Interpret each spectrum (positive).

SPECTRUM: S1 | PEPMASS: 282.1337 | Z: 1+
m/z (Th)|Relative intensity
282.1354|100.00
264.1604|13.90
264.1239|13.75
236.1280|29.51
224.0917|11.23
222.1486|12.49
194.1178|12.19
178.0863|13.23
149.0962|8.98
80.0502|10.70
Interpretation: C14H20NO5+; most likely C14H19NO5 as [M+H]+. No structure assigned. (p = 0.92). RT = 39 s.
Assigned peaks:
80.0502 C5H6N+
149.0962 C10H13O+
178.0863 C10H12NO2+
194.1178 C11H16NO2+ (C3H4O3 lost)
224.0917 C11H14NO4+ (C3H6O lost)
236.1280 C13H18NO3+ (CH2O2 lost)
264.1239 C14H18NO4+ (H2O lost)
282.1354 C14H20NO5+ precursor

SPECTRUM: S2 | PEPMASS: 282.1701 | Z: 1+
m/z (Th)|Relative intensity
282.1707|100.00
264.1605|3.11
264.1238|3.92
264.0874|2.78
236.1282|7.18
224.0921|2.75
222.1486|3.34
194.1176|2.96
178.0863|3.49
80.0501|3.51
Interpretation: The ion is C15H24NO4+. (p = 1.00). RT = 40 s.
Assigned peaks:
80.0501 C5H6N+
178.0863 C10H12NO2+
194.1176 C11H16NO2+ (C4H8O2 lost)
222.1486 C13H20NO2+ (C2H4O2 lost)
224.0921 C11H14NO4+ (C4H10 lost)
236.1282 C13H18NO3+ (C2H6O lost)
264.1605 C15H22NO3+ (H2O lost)
282.1707 C15H24NO4+ precursor

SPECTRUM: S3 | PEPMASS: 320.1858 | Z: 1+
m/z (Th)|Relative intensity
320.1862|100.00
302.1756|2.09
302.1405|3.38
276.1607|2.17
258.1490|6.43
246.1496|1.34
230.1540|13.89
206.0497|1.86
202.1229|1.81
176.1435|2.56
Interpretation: Tentative composition C18H26NO4+. (p = 0.85). RT = 41 s.
Assigned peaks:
176.1435 C12H18N+
202.1229 C13H16NO+
230.1540 C15H20NO+ (C3H6O3 lost)
246.1496 C15H20NO2+ (C3H6O2 lost)
258.1490 C16H20NO2+ (C2H6O2 lost)
276.1607 C16H22NO3+ (C2H4O lost)
302.1756 C18H24NO3+ (H2O lost)
320.1862 C18H26NO4+ precursor

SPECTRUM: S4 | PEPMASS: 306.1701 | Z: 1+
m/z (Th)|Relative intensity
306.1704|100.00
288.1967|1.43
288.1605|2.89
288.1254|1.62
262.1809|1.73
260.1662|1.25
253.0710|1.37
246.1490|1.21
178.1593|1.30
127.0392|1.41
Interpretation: The ion is C17H24NO4+. (p = 0.98). RT = 42 s.
Assigned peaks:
127.0392 C6H7O3+
178.1593 C12H20N+
246.1490 C15H20NO2+ (C2H4O2 lost)
260.1662 C16H22NO2+ (CH2O2 lost)
262.1809 C16H24NO2+ (CO2 lost)
288.1605 C17H22NO3+ (H2O lost)
306.1704 C17H24NO4+ precursor

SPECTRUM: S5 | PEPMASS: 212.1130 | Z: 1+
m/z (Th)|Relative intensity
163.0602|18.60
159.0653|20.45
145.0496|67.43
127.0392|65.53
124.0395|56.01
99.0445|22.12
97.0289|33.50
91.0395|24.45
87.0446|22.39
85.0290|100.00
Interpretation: The ion is C7H18NO6+. Likely class: Organooxygen compounds. (p = 1.00). RT = 46 s.
Assigned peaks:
85.0290 C4H5O2+
87.0446 C4H7O2+
91.0395 C3H7O3+
97.0289 C5H5O2+
99.0445 C5H7O2+
127.0392 C6H7O3+ (CH11NO3 lost)
145.0496 C6H9O4+ (CH9NO2 lost)
159.0653 C7H11O4+ (2 H2O + NH3 lost)
163.0602 C6H11O5+ (CH7NO lost)

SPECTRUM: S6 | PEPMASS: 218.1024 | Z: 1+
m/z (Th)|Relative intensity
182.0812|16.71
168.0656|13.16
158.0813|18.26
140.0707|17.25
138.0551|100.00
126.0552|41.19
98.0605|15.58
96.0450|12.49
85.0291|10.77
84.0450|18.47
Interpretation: The ion is C9H16NO5+. (p = 1.00). RT = 47 s.
Assigned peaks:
84.0450 C4H6NO+
85.0291 C4H5O2+
96.0450 C5H6NO+
98.0605 C5H8NO+
126.0552 C6H8NO2+ (C3H8O3 lost)
138.0551 C7H8NO2+ (C2H8O3 lost)
140.0707 C7H10NO2+ (C2H6O3 lost)
158.0813 C7H12NO3+ (C2H4O2 lost)
168.0656 C8H10NO3+ (CH6O2 lost)
182.0812 C9H12NO3+ (2 H2O lost)

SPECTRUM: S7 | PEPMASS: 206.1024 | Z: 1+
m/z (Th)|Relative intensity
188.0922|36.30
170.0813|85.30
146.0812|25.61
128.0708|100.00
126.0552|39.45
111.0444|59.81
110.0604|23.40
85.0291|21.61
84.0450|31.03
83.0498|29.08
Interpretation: The ion is C8H16NO5+. (p = 1.00). RT = 47 s.
Assigned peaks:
83.0498 C5H7O+
84.0450 C4H6NO+
85.0291 C4H5O2+
110.0604 C6H8NO+ (C2H8O4 lost)
111.0444 C6H7O2+ (C2H9NO3 lost)
126.0552 C6H8NO2+ (C2H8O3 lost)
128.0708 C6H10NO2+ (C2H6O3 lost)
146.0812 C6H12NO3+ (C2H4O2 lost)
170.0813 C8H12NO3+ (2 H2O lost)
188.0922 C8H14NO4+ (H2O lost)

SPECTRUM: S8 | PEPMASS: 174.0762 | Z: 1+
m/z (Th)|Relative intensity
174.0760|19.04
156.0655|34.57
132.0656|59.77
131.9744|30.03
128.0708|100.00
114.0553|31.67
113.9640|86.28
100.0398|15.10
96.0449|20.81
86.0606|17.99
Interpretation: C7H12NO4+; most likely C7H11NO4 as [M+H]+. No structure assigned. (p = 0.91). RT = 48 s.
Assigned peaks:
86.0606 C4H8NO+ (C3H4O3 lost)
96.0449 C5H6NO+ (C2H6O3 lost)
100.0398 C4H6NO2+ (C3H6O2 lost)
114.0553 C5H8NO2+ (C2H4O2 lost)
128.0708 C6H10NO2+ (CH2O2 lost)
132.0656 C5H10NO3+ (C2H2O lost)
156.0655 C7H10NO3+ (H2O lost)
174.0760 C7H12NO4+ precursor

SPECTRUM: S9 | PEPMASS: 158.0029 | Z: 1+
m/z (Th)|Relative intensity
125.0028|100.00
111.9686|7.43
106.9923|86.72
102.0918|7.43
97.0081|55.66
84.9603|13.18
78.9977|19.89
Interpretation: Unknown. RT = 49 s

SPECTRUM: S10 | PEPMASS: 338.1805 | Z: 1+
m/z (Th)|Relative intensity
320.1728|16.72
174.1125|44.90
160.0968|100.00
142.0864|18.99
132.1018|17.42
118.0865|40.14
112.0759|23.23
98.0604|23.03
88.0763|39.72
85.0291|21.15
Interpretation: The ion is C14H28NO8+. (p = 0.99). RT = 52 s.
Assigned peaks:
85.0291 C4H5O2+
88.0763 C4H10NO+
98.0604 C5H8NO+
112.0759 C6H10NO+
118.0865 C5H12NO2+
132.1018 C6H14NO2+
142.0864 C7H12NO2+
160.0968 C7H14NO3+
174.1125 C8H16NO3+

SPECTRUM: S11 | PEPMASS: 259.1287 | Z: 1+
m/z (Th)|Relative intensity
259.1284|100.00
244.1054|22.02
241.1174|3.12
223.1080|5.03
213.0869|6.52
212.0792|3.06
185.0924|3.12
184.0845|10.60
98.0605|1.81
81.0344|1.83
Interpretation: C11H19N2O5+; most likely C11H18N2O5 as [M+H]+. No structure assigned. (p = 0.95). RT = 52 s.
Chance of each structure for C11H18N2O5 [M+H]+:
aplysiapalythine C, CN=C1CC(O)(CO)CC(NCC(=O)O)=C1OC (29%)
COC1=C(NC=C(O)CO)CC(O)(CO)CC1=N (in silico) (6%)
none of these (65%)
Assigned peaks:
81.0344 C5H5O+
98.0605 C5H8NO+
184.0845 C8H12N2O3+•
185.0924 C8H13N2O3+ (C3H6O2 lost)
212.0792 C9H12N2O4+•
213.0869 C9H13N2O4+ (C2H6O lost)
223.1080 C11H15N2O3+ (2 H2O lost)
244.1054 C10H16N2O5+•
259.1284 C11H19N2O5+ precursor

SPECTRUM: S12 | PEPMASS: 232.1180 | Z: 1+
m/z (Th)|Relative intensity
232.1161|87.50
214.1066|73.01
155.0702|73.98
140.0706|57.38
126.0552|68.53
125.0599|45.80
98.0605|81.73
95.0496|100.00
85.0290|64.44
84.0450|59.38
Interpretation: The ion is C10H18NO5+. (p = 1.00). RT = 54 s.
Assigned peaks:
84.0450 C4H6NO+
85.0290 C4H5O2+
95.0496 C6H7O+
98.0605 C5H8NO+
125.0599 C7H9O2+
126.0552 C6H8NO2+
140.0706 C7H10NO2+ (C3H8O3 lost)
155.0702 C8H11O3+ (C2H7NO2 lost)
232.1161 C10H18NO5+ precursor

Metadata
Source given for the study: environmental samples
Instrument: Q Exactive
Preparation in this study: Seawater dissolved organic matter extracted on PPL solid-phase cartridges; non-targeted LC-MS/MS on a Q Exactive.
Extract: PPL solid-phase extraction
Setting: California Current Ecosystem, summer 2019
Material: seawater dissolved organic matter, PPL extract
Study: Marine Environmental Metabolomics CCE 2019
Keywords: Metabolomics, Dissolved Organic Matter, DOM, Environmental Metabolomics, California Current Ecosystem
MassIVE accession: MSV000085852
